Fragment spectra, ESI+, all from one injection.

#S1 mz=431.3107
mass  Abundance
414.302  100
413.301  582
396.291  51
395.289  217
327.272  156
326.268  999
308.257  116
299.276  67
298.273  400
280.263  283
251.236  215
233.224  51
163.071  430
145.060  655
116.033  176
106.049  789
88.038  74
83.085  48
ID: C22H43N2O6+; most likely C22H42N2O6 as [M+H]+. No structure assigned. Likely class: Carboxylic acids and derivatives. tR 4.8 min.
Ranked candidates for C22H42N2O6 [M+H]+: N-3-hydroxy-13-methyl-hexadecanoyl glycyl-serine, CC(C)CCCCCCCCCCCC(O)CC(=O)NCC(=O)NC(CO)C(=O)O (46%) | CCCCCCCCCCCCCCC(O)CC(=O)NCC(=O)NC(CO)C(=O)O (in silico) (4%) | not listed (50%)
Peak formulas, by exact mass: 413.301 = C22H41N2O5+ (loss of H2O) | 395.289 = C22H39N2O4+ (loss of 2 H2O) | 326.268 = C19H36NO3+ | 308.257 = C19H34NO2+ | 298.273 = C18H36NO2+ | 280.263 = C18H34NO+ | 251.236 = C17H31O+ | 163.071 = C5H11N2O4+ | 145.060 = C5H9N2O3+ | 116.033 = C4H6NO3+ | 106.049 = C3H8NO3+ | 88.038 = C3H6NO2+ | 83.085 = C6H11+

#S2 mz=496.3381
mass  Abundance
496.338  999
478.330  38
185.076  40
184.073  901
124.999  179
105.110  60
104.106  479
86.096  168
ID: [M+H]+ of LPC 16:0, C24H50NO7P (rule-based lipid annotation). tR 4.8 min.
Peak formulas, by exact mass: 496.338 = C24H51NO7P+ (precursor) | 478.330 = C24H49NO6P+ (loss of H2O) | 184.073 = C5H15NO4P+ | 124.999 = C2H6O4P+ | 104.106 = C5H14NO+ | 86.096 = C5H12N+

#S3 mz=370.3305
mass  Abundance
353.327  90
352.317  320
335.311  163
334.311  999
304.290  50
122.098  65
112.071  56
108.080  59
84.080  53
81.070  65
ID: Composition C22H44NO3+; not identified further. tR 4.8 min.
Peak formulas, by exact mass: 334.311 = C22H40NO+ (loss of 2 H2O) | 108.080 = C7H10N+ | 84.080 = C5H10N+ | 81.070 = C6H9+

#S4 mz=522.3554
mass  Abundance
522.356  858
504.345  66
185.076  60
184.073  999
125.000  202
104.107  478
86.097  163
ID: LPC 18:1, C26H52NO7P, [M+H]+; lysophosphatidylcholine by its class-specific fragments. tR 4.9 min.
Peak formulas, by exact mass: 522.356 = C26H53NO7P+ (precursor) | 504.345 = C26H51NO6P+ (loss of H2O) | 184.073 = C5H15NO4P+ | 125.000 = C2H6O4P+ | 104.107 = C5H14NO+ | 86.097 = C5H12N+

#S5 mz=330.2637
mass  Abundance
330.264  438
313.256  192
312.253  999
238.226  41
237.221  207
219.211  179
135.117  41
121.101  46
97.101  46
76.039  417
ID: Level 2: 3-hydroxyhexadecanoyl glycine | C18H35NO4 | [M+H]+ | CCCCCCCCCCCCCC(O)CC(=O)NCC(=O)O Branching and double-bond position are not determined by this spectrum. Belongs to Carboxylic acids and derivatives. tR 5.0 min.
Peak formulas, by exact mass: 330.264 = C18H36NO4+ (precursor) | 312.253 = C18H34NO3+ (loss of H2O) | 237.221 = C16H29O+ (loss of C2H7NO3) | 219.211 = C16H27+ | 135.117 = C10H15+ | 121.101 = C9H13+ | 97.101 = C7H13+ | 76.039 = C2H6NO2+

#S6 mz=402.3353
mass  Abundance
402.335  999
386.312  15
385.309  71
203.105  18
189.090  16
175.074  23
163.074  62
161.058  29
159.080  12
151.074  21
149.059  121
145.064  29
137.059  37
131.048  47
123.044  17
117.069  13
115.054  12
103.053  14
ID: Composition C26H44NO2+; not identified further. tR 5.0 min.
Peak formulas, by exact mass: 402.335 = C26H44NO2+ (precursor) | 385.309 = C26H41O2+ (loss of NH3) | 203.105 = C13H15O2+ | 189.090 = C12H13O2+ | 175.074 = C11H11O2+ | 159.080 = C11H11O+ | 149.059 = C9H9O2+ | 145.064 = C10H9O+ | 137.059 = C8H9O2+ | 131.048 = C9H7O+ | 123.044 = C7H7O2+ | 117.069 = C9H9+ | 115.054 = C9H7+ | 103.053 = C8H7+

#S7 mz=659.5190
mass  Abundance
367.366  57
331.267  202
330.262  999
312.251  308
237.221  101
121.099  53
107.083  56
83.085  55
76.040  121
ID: Composition C36H71N2O8+; not identified further. tR 5.0 min.
Peak formulas, by exact mass: 367.366 = C23H47N2O+ | 330.262 = C18H36NO4+ | 312.251 = C18H34NO3+ | 237.221 = C16H29O+ | 83.085 = C6H11+ | 76.040 = C2H6NO2+

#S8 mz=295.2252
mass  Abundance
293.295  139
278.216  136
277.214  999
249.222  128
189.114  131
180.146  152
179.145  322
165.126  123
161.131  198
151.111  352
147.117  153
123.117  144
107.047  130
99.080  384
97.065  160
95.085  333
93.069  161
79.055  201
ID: Composition C18H31O3+; not identified further. tR 5.0 min.
Peak formulas, by exact mass: 277.214 = C18H29O2+ (loss of H2O) | 249.222 = C17H29O+ (loss of CH2O2) | 165.126 = C11H17O+ | 161.131 = C12H17+ | 151.111 = C10H15O+ | 147.117 = C11H15+ | 123.117 = C9H15+ | 99.080 = C6H11O+ | 97.065 = C6H9O+ | 95.085 = C7H11+ | 93.069 = C7H9+ | 79.055 = C6H7+

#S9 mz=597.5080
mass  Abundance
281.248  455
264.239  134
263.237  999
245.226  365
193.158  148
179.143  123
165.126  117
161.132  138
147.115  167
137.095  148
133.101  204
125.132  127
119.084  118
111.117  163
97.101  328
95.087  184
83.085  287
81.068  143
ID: Composition C36H69O6+; not identified further. Likely class: Fatty Acyls. tR 5.0 min.
Peak formulas, by exact mass: 281.248 = C18H33O2+ | 263.237 = C18H31O+ | 245.226 = C18H29+ | 193.158 = C13H21O+ | 179.143 = C12H19O+ | 165.126 = C11H17O+ | 161.132 = C12H17+ | 137.095 = C9H13O+ | 133.101 = C10H13+ | 125.132 = C9H17+ | 119.084 = C9H11+ | 111.117 = C8H15+ | 97.101 = C7H13+ | 83.085 = C6H11+

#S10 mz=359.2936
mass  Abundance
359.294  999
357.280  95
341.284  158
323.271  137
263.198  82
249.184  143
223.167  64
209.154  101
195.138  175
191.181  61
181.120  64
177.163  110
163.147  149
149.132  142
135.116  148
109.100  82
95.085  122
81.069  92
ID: Putatively Lithocholic acid (C24H40O3, [M+H-H2O]+): CC(CCC(=O)O)C1CCC2C3CCC4CC(O)CCC4(C)C3CCC12C. Belongs to Steroids and steroid derivatives. tR 5.1 min.
Peak formulas, by exact mass: 359.294 = C24H39O2+ (precursor) | 341.284 = C24H37O+ (loss of H2O) | 323.271 = C24H35+ (loss of 2 H2O) | 263.198 = C17H27O2+ (loss of C7H12) | 249.184 = C16H25O2+ | 209.154 = C13H21O2+ | 195.138 = C12H19O2+ | 177.163 = C13H21+ | 163.147 = C12H19+ | 149.132 = C11H17+ | 135.116 = C10H15+ | 109.100 = C8H13+ | 95.085 = C7H11+ | 81.069 = C6H9+

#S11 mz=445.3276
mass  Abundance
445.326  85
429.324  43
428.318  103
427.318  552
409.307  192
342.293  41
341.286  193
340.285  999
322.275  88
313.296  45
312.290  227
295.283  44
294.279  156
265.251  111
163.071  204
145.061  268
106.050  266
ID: C23H45N2O6+; most likely C23H44N2O6 as [M+H]+. No structure assigned. tR 5.1 min.
Ranked candidates for C23H44N2O6 [M+H]+: CCCCCCCCCCCCCCCC(O)CC(=O)NCC(=O)NC(CO)C(=O)O (in silico) (21%) | not listed (79%)
Peak formulas, by exact mass: 445.326 = C23H45N2O6+ (precursor) | 427.318 = C23H43N2O5+ (loss of H2O) | 409.307 = C23H41N2O4+ (loss of 2 H2O) | 340.285 = C20H38NO3+ | 322.275 = C20H36NO2+ | 312.290 = C19H38NO2+ | 294.279 = C19H36NO+ | 265.251 = C18H33O+ | 163.071 = C5H11N2O4+ | 145.061 = C5H9N2O3+ | 106.050 = C3H8NO3+

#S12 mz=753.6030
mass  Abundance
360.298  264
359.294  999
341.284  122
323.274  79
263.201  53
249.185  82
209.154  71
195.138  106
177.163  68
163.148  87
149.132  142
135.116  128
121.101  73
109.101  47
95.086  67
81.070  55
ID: Composition C48H81O6+; not identified further. Likely class: Steroids and steroid derivatives. tR 5.2 min.
Peak formulas, by exact mass: 359.294 = C24H39O2+ | 341.284 = C24H37O+ | 323.274 = C24H35+ | 263.201 = C17H27O2+ | 249.185 = C16H25O2+ | 209.154 = C13H21O2+ | 195.138 = C12H19O2+ | 177.163 = C13H21+ | 163.148 = C12H19+ | 149.132 = C11H17+ | 135.116 = C10H15+ | 121.101 = C9H13+ | 109.101 = C8H13+ | 95.086 = C7H11+ | 81.070 = C6H9+

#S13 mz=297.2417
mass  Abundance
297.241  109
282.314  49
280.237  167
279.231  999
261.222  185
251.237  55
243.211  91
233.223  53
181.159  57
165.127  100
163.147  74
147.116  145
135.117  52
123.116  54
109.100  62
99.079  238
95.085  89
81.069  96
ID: C18H33O3+; most likely C18H32O3 as [M+H]+. No structure assigned. Likely class: Fatty Acyls. tR 5.3 min.
Peak formulas, by exact mass: 297.241 = C18H33O3+ (precursor) | 279.231 = C18H31O2+ (loss of H2O) | 261.222 = C18H29O+ (loss of 2 H2O) | 251.237 = C17H31O+ (loss of CH2O2) | 243.211 = C18H27+ (loss of 3 H2O) | 181.159 = C12H21O+ | 165.127 = C11H17O+ | 147.116 = C11H15+ | 135.117 = C10H15+ | 123.116 = C9H15+ | 109.100 = C8H13+ | 99.079 = C6H11O+ | 95.085 = C7H11+ | 81.069 = C6H9+

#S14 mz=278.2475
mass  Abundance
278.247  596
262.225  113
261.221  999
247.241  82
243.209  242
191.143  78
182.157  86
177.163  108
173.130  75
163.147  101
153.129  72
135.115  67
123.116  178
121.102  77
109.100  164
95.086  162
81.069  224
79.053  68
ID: Composition C18H32NO+; not identified further. tR 5.3 min.
Peak formulas, by exact mass: 278.247 = C18H32NO+ (precursor) | 261.221 = C18H29O+ (loss of NH3) | 243.209 = C18H27+ (loss of H2O + NH3) | 191.143 = C13H19O+ (loss of C5H13N) | 177.163 = C13H21+ | 163.147 = C12H19+ | 123.116 = C9H15+ | 109.100 = C8H13+ | 95.086 = C7H11+ | 81.069 = C6H9+ | 79.053 = C6H7+

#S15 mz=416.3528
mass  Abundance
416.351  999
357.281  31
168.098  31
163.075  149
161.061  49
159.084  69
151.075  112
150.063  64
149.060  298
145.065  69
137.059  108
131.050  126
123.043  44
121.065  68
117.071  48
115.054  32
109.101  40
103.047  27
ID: Composition C27H46NO2+; not identified further. tR 5.4 min.
Peak formulas, by exact mass: 416.351 = C27H46NO2+ (precursor) | 163.075 = C10H11O2+ | 151.075 = C9H11O2+ | 149.060 = C9H9O2+ | 145.065 = C10H9O+ | 137.059 = C8H9O2+ | 131.050 = C9H7O+ | 121.065 = C8H9O+ | 117.071 = C9H9+ | 115.054 = C9H7+ | 109.101 = C8H13+

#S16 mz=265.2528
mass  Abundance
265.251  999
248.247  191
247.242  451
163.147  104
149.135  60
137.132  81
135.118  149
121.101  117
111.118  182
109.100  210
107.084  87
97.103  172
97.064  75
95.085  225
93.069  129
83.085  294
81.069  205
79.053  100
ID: Composition C18H33O+; not identified further. Likely class: Fatty Acyls. tR 5.4 min.
Peak formulas, by exact mass: 265.251 = C18H33O+ (precursor) | 247.242 = C18H31+ (loss of H2O) | 163.147 = C12H19+ | 137.132 = C10H17+ | 121.101 = C9H13+ | 109.100 = C8H13+ | 97.064 = C6H9O+ | 95.085 = C7H11+ | 93.069 = C7H9+ | 83.085 = C6H11+ | 81.069 = C6H9+ | 79.053 = C6H7+

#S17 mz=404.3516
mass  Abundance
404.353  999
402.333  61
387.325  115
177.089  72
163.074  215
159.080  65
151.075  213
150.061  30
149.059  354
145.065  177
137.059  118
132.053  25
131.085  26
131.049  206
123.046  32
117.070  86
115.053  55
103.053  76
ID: Composition C26H46NO2+; not identified further. Likely class: Carboxylic acids and derivatives. tR 5.5 min.
Peak formulas, by exact mass: 404.353 = C26H46NO2+ (precursor) | 387.325 = C26H43O2+ (loss of NH3) | 163.074 = C10H11O2+ | 159.080 = C11H11O+ | 151.075 = C9H11O2+ | 149.059 = C9H9O2+ | 145.065 = C10H9O+ | 137.059 = C8H9O2+ | 131.085 = C10H11+ | 131.049 = C9H7O+ | 117.070 = C9H9+ | 115.053 = C9H7+ | 103.053 = C8H7+

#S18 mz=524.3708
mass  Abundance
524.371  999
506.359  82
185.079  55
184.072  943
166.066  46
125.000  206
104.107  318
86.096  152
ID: [M+H]+ of LPC 18:0, C26H54NO7P (rule-based lipid annotation). The spectrum gives chain length, not branching or attachment site. tR 5.5 min.
Peak formulas, by exact mass: 524.371 = C26H55NO7P+ (precursor) | 506.359 = C26H53NO6P+ (loss of H2O) | 185.079 = C9H13O4+ | 184.072 = C5H15NO4P+ | 166.066 = C12H8N+ | 125.000 = C2H6O4P+ | 104.107 = C5H14NO+ | 86.096 = C5H12N+

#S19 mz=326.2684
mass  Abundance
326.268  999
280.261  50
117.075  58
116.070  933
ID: C19H36NO3+; most likely C19H35NO3 as [M+H]+. No structure assigned. Likely class: Carboxylic acids and derivatives. tR 5.5 min.
Ranked candidates for C19H35NO3 [M+H]+: 1-tetradecanoylpyrrolidine-2-carboxylic acid, CCCCCCCCCCCCCC(=O)N1CCCC1C(=O)O (21%) | not listed (79%)
Peak formulas, by exact mass: 326.268 = C19H36NO3+ (precursor) | 280.261 = C18H34NO+ (loss of CH2O2) | 116.070 = C5H10NO2+

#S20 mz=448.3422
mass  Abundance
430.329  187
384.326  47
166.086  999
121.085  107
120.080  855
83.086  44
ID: Composition C27H46NO4+; not identified further. Likely class: Carboxylic acids and derivatives. tR 5.6 min.
Peak formulas, by exact mass: 430.329 = C27H44NO3+ (loss of H2O) | 384.326 = C26H42NO+ (loss of CH2O2 + H2O) | 166.086 = C9H12NO2+ | 120.080 = C8H10N+ | 83.086 = C6H11+

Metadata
Sample origin: Homo sapiens
Mass spectrometer: maXis
Method: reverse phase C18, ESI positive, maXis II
Material: feces
Clinical group: healthy
Extract: methanol-water (1:1)
Data set: twin study
